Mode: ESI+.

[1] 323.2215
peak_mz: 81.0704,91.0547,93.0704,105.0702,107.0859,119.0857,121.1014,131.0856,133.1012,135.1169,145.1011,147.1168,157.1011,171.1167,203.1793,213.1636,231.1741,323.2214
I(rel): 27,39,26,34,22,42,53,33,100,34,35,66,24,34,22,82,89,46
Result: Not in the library, but it fragments like Dehydroepiandrosterone (CC12CCC3C(CC=C4CC(O)CCC43C)C1CCC2=O) offset by +34.0055 = +H2O2. Likely C19H30O4, observed as [M+H]+. Treat the relationship as a lead only. tR 9.3 min.
Annotated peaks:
  81.0704 C6H9+
  91.0547 C7H7+
  93.0704 C7H9+
  105.0702 C8H9+
  107.0859 C8H11+
  119.0857 C9H11+
  121.1014 C9H13+
  131.0856 C10H11+ loss of C9H20O4
  133.1012 C10H13+ loss of C9H18O4
  135.1169 C10H15+ loss of C9H16O4
  145.1011 C11H13+ loss of C8H18O4
  147.1168 C11H15+ loss of C8H16O4
  157.1011 C12H13+ loss of C7H18O4
  171.1167 C13H15+ loss of C6H16O4
  213.1636 C16H21+ loss of C3H10O4
  231.1741 C16H23O+ loss of C3H8O3
  323.2214 C19H31O4+ precursor

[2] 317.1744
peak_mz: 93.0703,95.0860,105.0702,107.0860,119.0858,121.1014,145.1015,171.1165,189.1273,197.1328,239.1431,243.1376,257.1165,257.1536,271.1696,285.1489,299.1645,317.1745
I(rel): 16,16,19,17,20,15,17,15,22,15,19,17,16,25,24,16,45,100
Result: The ion is C19H25O4+. (p = 0.99). tR 9.4 min.
Annotated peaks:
  93.0703 C7H9+
  95.0860 C7H11+
  105.0702 C8H9+
  107.0860 C8H11+
  119.0858 C9H11+ loss of C10H14O4
  121.1014 C9H13+ loss of C10H12O4
  145.1015 C11H13+ loss of C8H12O4
  171.1165 C13H15+ loss of C6H10O4
  189.1273 C13H17O+ loss of C6H8O3
  197.1328 C15H17+ loss of C4H8O4
  239.1431 C17H19O+ loss of C2H6O3
  257.1536 C17H21O2+ loss of C2H4O2
  271.1696 C18H23O2+ loss of CH2O2
  285.1489 C18H21O3+ loss of CH4O
  299.1645 C19H23O3+ loss of H2O
  317.1745 C19H25O4+ precursor

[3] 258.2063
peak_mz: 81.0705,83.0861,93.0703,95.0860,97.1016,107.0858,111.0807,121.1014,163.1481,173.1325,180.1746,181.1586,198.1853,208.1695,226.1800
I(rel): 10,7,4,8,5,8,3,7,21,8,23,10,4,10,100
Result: Ion C14H28NO3+, likely [M+H]+ of C14H27NO3; structure open. Likely class: Fatty Acyls. (p = 0.99). tR 9.1 min.
Annotated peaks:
  81.0705 C6H9+ loss of C8H19NO3
  83.0861 C6H11+ loss of C8H17NO3
  93.0703 C7H9+ loss of C7H19NO3
  95.0860 C7H11+ loss of C7H17NO3
  97.1016 C7H13+ loss of C7H15NO3
  107.0858 C8H11+ loss of C6H17NO3
  121.1014 C9H13+ loss of C5H15NO3
  163.1481 C12H19+ loss of C2H9NO3
  173.1325 C13H17+ loss of CH11NO3
  180.1746 C12H22N+ loss of C2H6O3
  181.1586 C12H21O+ loss of C2H7NO2
  198.1853 C12H24NO+ loss of C2H4O2
  208.1695 C13H22NO+ loss of CH6O2
  226.1800 C13H24NO2+ loss of CH4O
Possible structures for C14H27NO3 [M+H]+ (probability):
  0.09 COC(=O)CCCCCCCCCCCC(N)=O (in silico)
  0.03 14-amino-14-oxotetradecanoic acid, NC(=O)CCCCCCCCCCCCC(=O)O (in silico)
  0.88 none of these

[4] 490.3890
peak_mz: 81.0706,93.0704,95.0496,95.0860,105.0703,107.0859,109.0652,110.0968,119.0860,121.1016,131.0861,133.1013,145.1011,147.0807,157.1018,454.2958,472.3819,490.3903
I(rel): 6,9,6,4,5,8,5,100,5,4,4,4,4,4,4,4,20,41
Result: The ion is C30H52NO4+. (p = 0.99). tR 8.9 min.
Annotated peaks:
  81.0706 C6H9+
  93.0704 C7H9+
  95.0496 C6H7O+
  95.0860 C7H11+
  105.0703 C8H9+
  107.0859 C8H11+
  109.0652 C7H9O+
  110.0968 C7H12N+
  119.0860 C9H11+
  121.1016 C9H13+
  133.1013 C10H13+
  145.1011 C11H13+
  490.3903 C30H52NO4+ precursor

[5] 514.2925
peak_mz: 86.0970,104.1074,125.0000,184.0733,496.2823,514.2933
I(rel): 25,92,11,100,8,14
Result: lysophosphatidylcholine; LPC 18:5; C26H44NO7P; [M+H]+. tR 9.4 min.
Annotated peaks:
  86.0970 C5H12N+
  104.1074 C5H14NO+
  125.0000 C2H6O4P+
  184.0733 C5H15NO4P+
  496.2823 C26H43NO6P+ loss of H2O
  514.2933 C26H45NO7P+ precursor

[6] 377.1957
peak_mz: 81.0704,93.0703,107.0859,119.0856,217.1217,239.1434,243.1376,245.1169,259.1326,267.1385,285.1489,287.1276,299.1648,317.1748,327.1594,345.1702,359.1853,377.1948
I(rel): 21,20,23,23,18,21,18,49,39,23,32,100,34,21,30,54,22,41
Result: The ion is C21H29O6+. (p = 1.00). tR 9.4 min.
Annotated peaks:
  81.0704 C6H9+
  93.0703 C7H9+
  107.0859 C8H11+
  119.0856 C9H11+
  239.1434 C17H19O+ loss of C4H10O5
  267.1385 C18H19O2+ loss of C3H10O4
  285.1489 C18H21O3+ loss of C3H8O3
  287.1276 C17H19O4+ loss of C4H10O2
  299.1648 C19H23O3+ loss of C2H6O3
  317.1748 C19H25O4+ loss of C2H4O2
  327.1594 C20H23O4+ loss of CH6O2
  345.1702 C20H25O5+ loss of CH4O
  359.1853 C21H27O5+ loss of H2O
  377.1948 C21H29O6+ precursor

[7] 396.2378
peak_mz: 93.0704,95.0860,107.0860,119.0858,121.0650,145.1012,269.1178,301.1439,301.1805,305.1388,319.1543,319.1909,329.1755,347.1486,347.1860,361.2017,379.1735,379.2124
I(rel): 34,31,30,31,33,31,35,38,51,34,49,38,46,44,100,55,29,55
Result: The ion is C21H34NO6+. (p = 1.00). tR 9.3 min.
Annotated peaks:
  93.0704 C7H9+
  95.0860 C7H11+
  107.0860 C8H11+
  119.0858 C9H11+
  121.0650 C8H9O+
  145.1012 C11H13+
  301.1439 C18H21O4+ loss of C3H13NO2
  301.1805 C19H25O3+ loss of C2H9NO3
  319.1543 C18H23O5+ loss of C3H11NO
  319.1909 C19H27O4+ loss of C2H7NO2
  329.1755 C20H25O4+ loss of CH9NO2
  347.1860 C20H27O5+ loss of CH7NO
  361.2017 C21H29O5+ loss of H2O + NH3
  379.2124 C21H31O6+ loss of NH3

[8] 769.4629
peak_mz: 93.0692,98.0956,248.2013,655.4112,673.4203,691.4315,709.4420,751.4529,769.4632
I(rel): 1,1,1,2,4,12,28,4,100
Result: Unknown. tR 9.4 min.

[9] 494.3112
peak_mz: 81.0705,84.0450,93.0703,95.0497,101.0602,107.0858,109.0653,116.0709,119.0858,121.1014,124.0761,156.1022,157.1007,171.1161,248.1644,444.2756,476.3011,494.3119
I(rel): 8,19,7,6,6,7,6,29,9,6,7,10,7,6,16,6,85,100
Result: The ion is C27H44NO7+. (p = 1.00). tR 9.3 min.
Annotated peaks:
  81.0705 C6H9+
  84.0450 C4H6NO+
  93.0703 C7H9+
  95.0497 C6H7O+
  101.0602 C5H9O2+
  107.0858 C8H11+
  109.0653 C7H9O+
  116.0709 C5H10NO2+
  119.0858 C9H11+
  121.1014 C9H13+
  124.0761 C7H10NO+
  156.1022 C8H14NO2+
  157.1007 C12H13+
  248.1644 C15H22NO2+
  444.2756 C26H38NO5+ loss of CH6O2
  476.3011 C27H42NO6+ loss of H2O
  494.3119 C27H44NO7+ precursor

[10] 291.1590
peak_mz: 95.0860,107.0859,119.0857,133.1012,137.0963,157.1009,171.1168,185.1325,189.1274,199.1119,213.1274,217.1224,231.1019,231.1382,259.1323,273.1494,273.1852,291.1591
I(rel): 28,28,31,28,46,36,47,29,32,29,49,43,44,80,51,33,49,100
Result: The ion is C17H23O4+. (p = 0.99). tR 9.4 min.
Annotated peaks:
  95.0860 C7H11+ loss of C10H12O4
  107.0859 C8H11+ loss of C9H12O4
  119.0857 C9H11+ loss of C8H12O4
  133.1012 C10H13+ loss of C7H10O4
  137.0963 C9H13O+ loss of C8H10O3
  157.1009 C12H13+ loss of C5H10O4
  171.1168 C13H15+ loss of C4H8O4
  185.1325 C14H17+ loss of C3H6O4
  189.1274 C13H17O+ loss of C4H6O3
  199.1119 C14H15O+ loss of C3H8O3
  213.1274 C15H17O+ loss of C2H6O3
  217.1224 C14H17O2+ loss of C3H6O2
  231.1019 C14H15O3+ loss of C3H8O
  231.1382 C15H19O2+ loss of C2H4O2
  273.1494 C17H21O3+ loss of H2O
  291.1591 C17H23O4+ precursor

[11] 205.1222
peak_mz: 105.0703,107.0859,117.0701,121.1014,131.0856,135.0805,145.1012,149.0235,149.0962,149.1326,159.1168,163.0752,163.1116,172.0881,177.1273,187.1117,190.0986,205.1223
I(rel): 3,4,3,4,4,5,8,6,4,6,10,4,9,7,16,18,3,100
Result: The ion is C13H17O2+. (p = 1.00). tR 9.2 min.
Annotated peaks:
  105.0703 C8H9+ loss of C5H8O2
  107.0859 C8H11+ loss of C5H6O2
  117.0701 C9H9+ loss of C4H8O2
  121.1014 C9H13+ loss of C4H4O2
  131.0856 C10H11+ loss of C3H6O2
  135.0805 C9H11O+ loss of C4H6O
  145.1012 C11H13+ loss of C2H4O2
  149.0962 C10H13O+ loss of C3H4O
  149.1326 C11H17+ loss of C2O2
  159.1168 C12H15+ loss of CH2O2
  163.0752 C10H11O2+ loss of C3H6
  163.1116 C11H15O+ loss of C2H2O
  172.0881 C12H12O+•
  177.1273 C12H17O+ loss of CO
  187.1117 C13H15O+ loss of H2O
  190.0986 C12H14O2+•
  205.1223 C13H17O2+ precursor

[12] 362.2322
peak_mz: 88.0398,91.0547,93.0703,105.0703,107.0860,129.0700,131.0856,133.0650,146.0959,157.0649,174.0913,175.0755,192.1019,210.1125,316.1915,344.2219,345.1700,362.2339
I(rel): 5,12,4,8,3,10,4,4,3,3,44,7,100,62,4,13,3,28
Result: The ion is C21H32NO4+. (p = 0.99). tR 9.2 min.
Annotated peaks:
  88.0398 C3H6NO2+
  91.0547 C7H7+
  105.0703 C8H9+
  129.0700 C10H9+
  133.0650 C9H9O+
  174.0913 C11H12NO+ loss of C10H20O3
  175.0755 C11H11O2+ loss of C10H21NO2
  192.1019 C11H14NO2+ loss of C10H18O2
  210.1125 C11H16NO3+ loss of C10H16O
  344.2219 C21H30NO3+ loss of H2O
  362.2339 C21H32NO4+ precursor

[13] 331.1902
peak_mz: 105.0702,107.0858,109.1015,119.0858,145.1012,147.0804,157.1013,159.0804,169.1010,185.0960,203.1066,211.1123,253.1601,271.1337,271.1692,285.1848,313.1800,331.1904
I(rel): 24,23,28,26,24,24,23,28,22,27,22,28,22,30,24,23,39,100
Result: The ion is C20H27O4+. (p = 0.99). tR 9.0 min.
Annotated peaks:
  105.0702 C8H9+
  107.0858 C8H11+
  109.1015 C8H13+
  119.0858 C9H11+
  145.1012 C11H13+ loss of C9H14O4
  147.0804 C10H11O+ loss of C10H16O3
  157.1013 C12H13+ loss of C8H14O4
  159.0804 C11H11O+ loss of C9H16O3
  169.1010 C13H13+ loss of C7H14O4
  185.0960 C13H13O+ loss of C7H14O3
  203.1066 C13H15O2+ loss of C7H12O2
  211.1123 C15H15O+ loss of C5H12O3
  253.1601 C18H21O+ loss of C2H6O3
  271.1337 C17H19O3+ loss of C3H8O
  271.1692 C18H23O2+ loss of C2H4O2
  285.1848 C19H25O2+ loss of CH2O2
  313.1800 C20H25O3+ loss of H2O
  331.1904 C20H27O4+ precursor

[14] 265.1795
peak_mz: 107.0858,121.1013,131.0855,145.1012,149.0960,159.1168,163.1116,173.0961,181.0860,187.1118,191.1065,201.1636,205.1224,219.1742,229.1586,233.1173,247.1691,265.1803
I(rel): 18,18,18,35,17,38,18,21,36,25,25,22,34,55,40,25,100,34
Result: Ion C16H25O3+, likely [M+H]+ of C16H24O3; structure open. (p = 0.87). tR 9.4 min.
Annotated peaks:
  107.0858 C8H11+ loss of C8H14O3
  121.1013 C9H13+ loss of C7H12O3
  131.0855 C10H11+ loss of C6H14O3
  145.1012 C11H13+ loss of C5H12O3
  149.0960 C10H13O+ loss of C6H12O2
  159.1168 C12H15+ loss of C4H10O3
  163.1116 C11H15O+ loss of C5H10O2
  181.0860 C10H13O3+ loss of C6H12
  187.1118 C13H15O+ loss of C3H10O2
  191.1065 C12H15O2+ loss of C4H10O
  201.1636 C15H21+ loss of CH2O2 + H2O
  205.1224 C13H17O2+ loss of C3H8O
  219.1742 C15H23O+ loss of CH2O2
  229.1586 C16H21O+ loss of 2 H2O
  247.1691 C16H23O2+ loss of H2O
  265.1803 C16H25O3+ precursor

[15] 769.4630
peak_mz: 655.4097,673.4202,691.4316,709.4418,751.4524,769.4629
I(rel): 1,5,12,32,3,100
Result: Unassigned. tR 9.0 min.

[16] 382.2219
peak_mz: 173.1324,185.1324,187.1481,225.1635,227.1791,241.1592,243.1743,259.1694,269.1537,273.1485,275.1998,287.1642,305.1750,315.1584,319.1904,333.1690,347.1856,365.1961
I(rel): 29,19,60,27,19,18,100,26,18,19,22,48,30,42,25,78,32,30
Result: Ion C20H32NO6+, likely [M+NH4]+ of C20H28O6; structure open. (p = 0.99). tR 9.1 min.
Annotated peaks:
  173.1324 C13H17+
  185.1324 C14H17+ loss of C6H15NO6
  187.1481 C14H19+ loss of C6H13NO6
  225.1635 C17H21+ loss of C3H11NO6
  241.1592 C17H21O+ loss of C3H11NO5
  243.1743 C17H23O+ loss of C3H9NO5
  259.1694 C17H23O2+ loss of C3H9NO4
  269.1537 C18H21O2+ loss of C2H11NO4
  273.1485 C17H21O3+ loss of C3H11NO3
  287.1642 C18H23O3+ loss of C2H9NO3
  305.1750 C18H25O4+ loss of C2H7NO2
  319.1904 C19H27O4+ loss of CH5NO2
  347.1856 C20H27O5+ loss of H2O + NH3
  365.1961 C20H29O6+ loss of NH3

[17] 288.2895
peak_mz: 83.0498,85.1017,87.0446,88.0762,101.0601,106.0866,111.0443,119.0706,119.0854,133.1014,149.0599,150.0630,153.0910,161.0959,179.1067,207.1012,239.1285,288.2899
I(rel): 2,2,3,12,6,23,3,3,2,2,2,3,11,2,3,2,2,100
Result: The ion is C17H38NO2+. (p = 1.00). tR 9.2 min.
Annotated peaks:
  83.0498 C5H7O+
  85.1017 C6H13+
  87.0446 C4H7O2+
  101.0601 C5H9O2+ loss of C12H29N
  288.2899 C17H38NO2+ precursor

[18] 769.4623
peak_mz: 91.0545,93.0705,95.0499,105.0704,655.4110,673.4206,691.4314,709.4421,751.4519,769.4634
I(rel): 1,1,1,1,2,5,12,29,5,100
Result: No confident match or formula. tR 9.2 min.

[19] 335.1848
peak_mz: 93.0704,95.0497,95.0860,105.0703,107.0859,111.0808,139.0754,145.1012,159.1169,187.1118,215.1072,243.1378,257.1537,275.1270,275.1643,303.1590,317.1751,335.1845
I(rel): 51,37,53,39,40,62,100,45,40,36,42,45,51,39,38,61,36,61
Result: The ion is C19H27O5+. (p = 0.99). tR 9.2 min.
Annotated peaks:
  93.0704 C7H9+
  95.0497 C6H7O+
  95.0860 C7H11+
  105.0703 C8H9+
  107.0859 C8H11+
  111.0808 C7H11O+
  139.0754 C8H11O2+ loss of C11H16O3
  145.1012 C11H13+ loss of C8H14O5
  159.1169 C12H15+ loss of C7H12O5
  187.1118 C13H15O+ loss of C6H12O4
  215.1072 C14H15O2+ loss of C5H12O3
  243.1378 C16H19O2+ loss of C3H8O3
  257.1537 C17H21O2+ loss of C2H6O3
  275.1643 C17H23O3+ loss of C2H4O2
  303.1590 C18H23O4+ loss of CH4O
  317.1751 C19H25O4+ loss of H2O
  335.1845 C19H27O5+ precursor

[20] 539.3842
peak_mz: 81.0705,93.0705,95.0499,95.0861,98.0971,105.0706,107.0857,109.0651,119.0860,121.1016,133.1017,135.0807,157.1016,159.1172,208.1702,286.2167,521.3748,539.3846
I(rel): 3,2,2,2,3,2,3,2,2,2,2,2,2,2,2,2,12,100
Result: Tentative composition C33H51N2O4+. (p = 0.81). tR 9.0 min.
Annotated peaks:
  81.0705 C6H9+
  93.0705 C7H9+
  95.0499 C6H7O+
  95.0861 C7H11+
  98.0971 C6H12N+
  105.0706 C8H9+
  107.0857 C8H11+
  109.0651 C7H9O+
  119.0860 C9H11+
  121.1016 C9H13+
  133.1017 C10H13+
  135.0807 C9H11O+
  157.1016 C12H13+
  159.1172 C12H15+
  208.1702 C13H22NO+
  286.2167 C19H28NO+
  521.3748 C33H49N2O3+ loss of H2O
  539.3846 C33H51N2O4+ precursor

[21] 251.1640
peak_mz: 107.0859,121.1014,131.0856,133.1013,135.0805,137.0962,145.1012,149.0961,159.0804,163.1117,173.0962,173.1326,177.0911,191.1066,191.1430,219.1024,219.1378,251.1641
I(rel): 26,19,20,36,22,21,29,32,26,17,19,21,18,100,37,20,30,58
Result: Ion C15H23O3+, likely [M+H]+ of C15H22O3; structure open. (p = 0.87). tR 9.2 min.
Annotated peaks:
  107.0859 C8H11+ loss of C7H12O3
  121.1014 C9H13+ loss of C6H10O3
  131.0856 C10H11+ loss of C5H12O3
  133.1013 C10H13+ loss of C5H10O3
  135.0805 C9H11O+ loss of C6H12O2
  137.0962 C9H13O+ loss of C6H10O2
  145.1012 C11H13+ loss of C4H10O3
  149.0961 C10H13O+ loss of C5H10O2
  163.1117 C11H15O+ loss of C4H8O2
  173.0962 C12H13O+ loss of C3H10O2
  173.1326 C13H17+ loss of C2H6O3
  177.0911 C11H13O2+ loss of C4H10O
  191.1066 C12H15O2+ loss of C3H8O
  191.1430 C13H19O+ loss of C2H4O2
  219.1378 C14H19O2+ loss of CH4O
  251.1641 C15H23O3+ precursor

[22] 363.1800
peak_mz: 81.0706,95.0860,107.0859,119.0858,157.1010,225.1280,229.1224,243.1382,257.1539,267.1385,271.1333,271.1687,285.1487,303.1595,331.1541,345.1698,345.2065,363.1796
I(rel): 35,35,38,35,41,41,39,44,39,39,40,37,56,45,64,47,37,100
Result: The ion is C20H27O6+. (p = 1.00). tR 9.0 min.
Annotated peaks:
  81.0706 C6H9+
  95.0860 C7H11+
  107.0859 C8H11+
  119.0858 C9H11+
  157.1010 C12H13+
  225.1280 C16H17O+ loss of C4H10O5
  229.1224 C15H17O2+ loss of C5H10O4
  243.1382 C16H19O2+ loss of C4H8O4
  257.1539 C17H21O2+ loss of C3H6O4
  267.1385 C18H19O2+ loss of C2H8O4
  271.1333 C17H19O3+ loss of C3H8O3
  285.1487 C18H21O3+ loss of C2H6O3
  303.1595 C18H23O4+ loss of C2H4O2
  331.1541 C19H23O5+ loss of CH4O
  345.1698 C20H25O5+ loss of H2O
  363.1796 C20H27O6+ precursor

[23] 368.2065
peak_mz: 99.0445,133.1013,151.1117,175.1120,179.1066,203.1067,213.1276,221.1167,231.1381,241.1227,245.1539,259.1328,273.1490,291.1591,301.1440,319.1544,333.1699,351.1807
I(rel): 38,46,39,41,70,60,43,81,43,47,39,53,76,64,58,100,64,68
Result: The ion is C19H30NO6+. (p = 0.99). tR 9.1 min.
Annotated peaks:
  99.0445 C5H7O2+
  133.1013 C10H13+
  151.1117 C10H15O+
  175.1120 C12H15O+ loss of C7H15NO5
  179.1066 C11H15O2+ loss of C8H15NO4
  203.1067 C13H15O2+ loss of C6H15NO4
  231.1381 C15H19O2+ loss of C4H11NO4
  241.1227 C16H17O2+ loss of C3H13NO4
  245.1539 C16H21O2+ loss of C3H9NO4
  259.1328 C16H19O3+ loss of C3H11NO3
  273.1490 C17H21O3+ loss of C2H9NO3
  291.1591 C17H23O4+ loss of C2H7NO2
  301.1440 C18H21O4+ loss of CH9NO2
  319.1544 C18H23O5+ loss of CH7NO
  333.1699 C19H25O5+ loss of H2O + NH3
  351.1807 C19H27O6+ loss of NH3

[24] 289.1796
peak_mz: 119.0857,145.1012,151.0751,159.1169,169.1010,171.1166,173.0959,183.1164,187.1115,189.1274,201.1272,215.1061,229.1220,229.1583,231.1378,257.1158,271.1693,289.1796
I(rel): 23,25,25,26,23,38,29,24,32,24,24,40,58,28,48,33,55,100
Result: The ion is C18H25O3+. (p = 0.99). tR 9.4 min.
Annotated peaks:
  119.0857 C9H11+ loss of C9H14O3
  145.1012 C11H13+ loss of C7H12O3
  151.0751 C9H11O2+ loss of C9H14O
  159.1169 C12H15+ loss of C6H10O3
  169.1010 C13H13+ loss of C5H12O3
  171.1166 C13H15+ loss of C5H10O3
  173.0959 C12H13O+ loss of C6H12O2
  187.1115 C13H15O+ loss of C5H10O2
  189.1274 C13H17O+ loss of C5H8O2
  201.1272 C14H17O+ loss of C4H8O2
  229.1220 C15H17O2+ loss of C3H8O
  231.1378 C15H19O2+ loss of C3H6O
  271.1693 C18H23O2+ loss of H2O
  289.1796 C18H25O3+ precursor

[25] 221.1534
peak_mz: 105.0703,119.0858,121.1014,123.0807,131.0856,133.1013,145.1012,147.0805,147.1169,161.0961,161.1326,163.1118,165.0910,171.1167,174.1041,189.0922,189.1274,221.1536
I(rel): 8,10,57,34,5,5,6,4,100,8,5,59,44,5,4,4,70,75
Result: The ion is C14H21O2+. (p = 1.00). tR 8.9 min.
Annotated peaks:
  105.0703 C8H9+ loss of C6H12O2
  119.0858 C9H11+ loss of C5H10O2
  121.1014 C9H13+ loss of C5H8O2
  123.0807 C8H11O+ loss of C6H10O
  131.0856 C10H11+ loss of C4H10O2
  133.1013 C10H13+ loss of C4H8O2
  145.1012 C11H13+ loss of C3H8O2
  147.0805 C10H11O+ loss of C4H10O
  147.1169 C11H15+ loss of C3H6O2
  161.0961 C11H13O+ loss of C3H8O
  161.1326 C12H17+ loss of C2H4O2
  163.1118 C11H15O+ loss of C3H6O
  165.0910 C10H13O2+ loss of C4H8
  171.1167 C13H15+ loss of CH6O2
  189.1274 C13H17O+ loss of CH4O
  221.1536 C14H21O2+ precursor

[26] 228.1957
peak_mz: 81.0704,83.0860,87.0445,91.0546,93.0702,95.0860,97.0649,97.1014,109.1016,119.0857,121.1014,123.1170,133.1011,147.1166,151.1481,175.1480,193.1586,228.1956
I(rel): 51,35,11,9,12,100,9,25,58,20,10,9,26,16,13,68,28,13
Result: The ion is C13H26NO2+. Likely class: Fatty Acyls. (p = 1.00). tR 9.4 min.
Annotated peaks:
  81.0704 C6H9+ loss of C7H17NO2
  83.0860 C6H11+ loss of C7H15NO2
  87.0445 C4H7O2+ loss of C9H19N
  91.0546 C7H7+ loss of C6H19NO2
  93.0702 C7H9+ loss of C6H17NO2
  95.0860 C7H11+ loss of C6H15NO2
  97.0649 C6H9O+ loss of C7H17NO
  97.1014 C7H13+ loss of C6H13NO2
  109.1016 C8H13+ loss of C5H13NO2
  119.0857 C9H11+ loss of C4H15NO2
  121.1014 C9H13+ loss of C4H13NO2
  123.1170 C9H15+ loss of C4H11NO2
  133.1011 C10H13+ loss of C3H13NO2
  147.1166 C11H15+ loss of C2H11NO2
  151.1481 C11H19+ loss of C2H7NO2
  175.1480 C13H19+ loss of 2 H2O + NH3
  193.1586 C13H21O+ loss of H2O + NH3
  228.1956 C13H26NO2+ precursor

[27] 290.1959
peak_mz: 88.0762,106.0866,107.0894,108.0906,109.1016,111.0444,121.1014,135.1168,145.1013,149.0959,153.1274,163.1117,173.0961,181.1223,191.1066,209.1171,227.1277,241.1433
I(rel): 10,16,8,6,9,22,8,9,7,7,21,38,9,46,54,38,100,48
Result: The ion is C14H28NO5+. (p = 1.00). tR 9.1 min.
Annotated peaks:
  109.1016 C8H13+ loss of C6H15NO5
  111.0444 C6H7O2+ loss of C8H21NO3
  121.1014 C9H13+ loss of C5H15NO5
  135.1168 C10H15+ loss of C4H13NO5
  145.1013 C11H13+ loss of C3H15NO5
  149.0959 C10H13O+ loss of C4H15NO4
  153.1274 C10H17O+ loss of C4H11NO4
  163.1117 C11H15O+ loss of C3H13NO4
  173.0961 C12H13O+ loss of C2H15NO4
  181.1223 C11H17O2+ loss of C3H11NO3
  191.1066 C12H15O2+ loss of C2H13NO3
  209.1171 C12H17O3+ loss of C2H11NO2
  227.1277 C12H19O4+ loss of C2H9NO
  241.1433 C13H21O4+ loss of CH7NO

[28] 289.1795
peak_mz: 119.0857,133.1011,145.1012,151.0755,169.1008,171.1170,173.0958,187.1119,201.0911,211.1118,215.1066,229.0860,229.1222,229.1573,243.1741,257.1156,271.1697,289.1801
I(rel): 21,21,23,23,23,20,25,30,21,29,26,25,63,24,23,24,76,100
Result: The ion is C18H25O3+. (p = 0.97). tR 9.1 min.
Annotated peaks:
  119.0857 C9H11+ loss of C9H14O3
  133.1011 C10H13+ loss of C8H12O3
  145.1012 C11H13+ loss of C7H12O3
  151.0755 C9H11O2+ loss of C9H14O
  169.1008 C13H13+ loss of C5H12O3
  171.1170 C13H15+ loss of C5H10O3
  173.0958 C12H13O+ loss of C6H12O2
  187.1119 C13H15O+ loss of C5H10O2
  201.0911 C13H13O2+ loss of C5H12O
  211.1118 C15H15O+ loss of C3H10O2
  215.1066 C14H15O2+ loss of C4H10O
  229.1222 C15H17O2+ loss of C3H8O
  243.1741 C17H23O+ loss of CH2O2
  271.1697 C18H23O2+ loss of H2O
  289.1801 C18H25O3+ precursor

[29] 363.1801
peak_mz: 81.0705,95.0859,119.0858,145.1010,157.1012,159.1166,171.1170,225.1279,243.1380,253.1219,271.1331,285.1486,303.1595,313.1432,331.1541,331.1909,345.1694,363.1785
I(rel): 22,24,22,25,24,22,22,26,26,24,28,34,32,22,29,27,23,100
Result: Unassigned. tR 9.1 min.

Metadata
Source given for the study: environmental samples
Mass spectrometer: Q Exactive
Setting: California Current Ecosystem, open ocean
Extract: solid-phase extraction, PPL cartridge
Material: seawater dissolved organic matter
Title: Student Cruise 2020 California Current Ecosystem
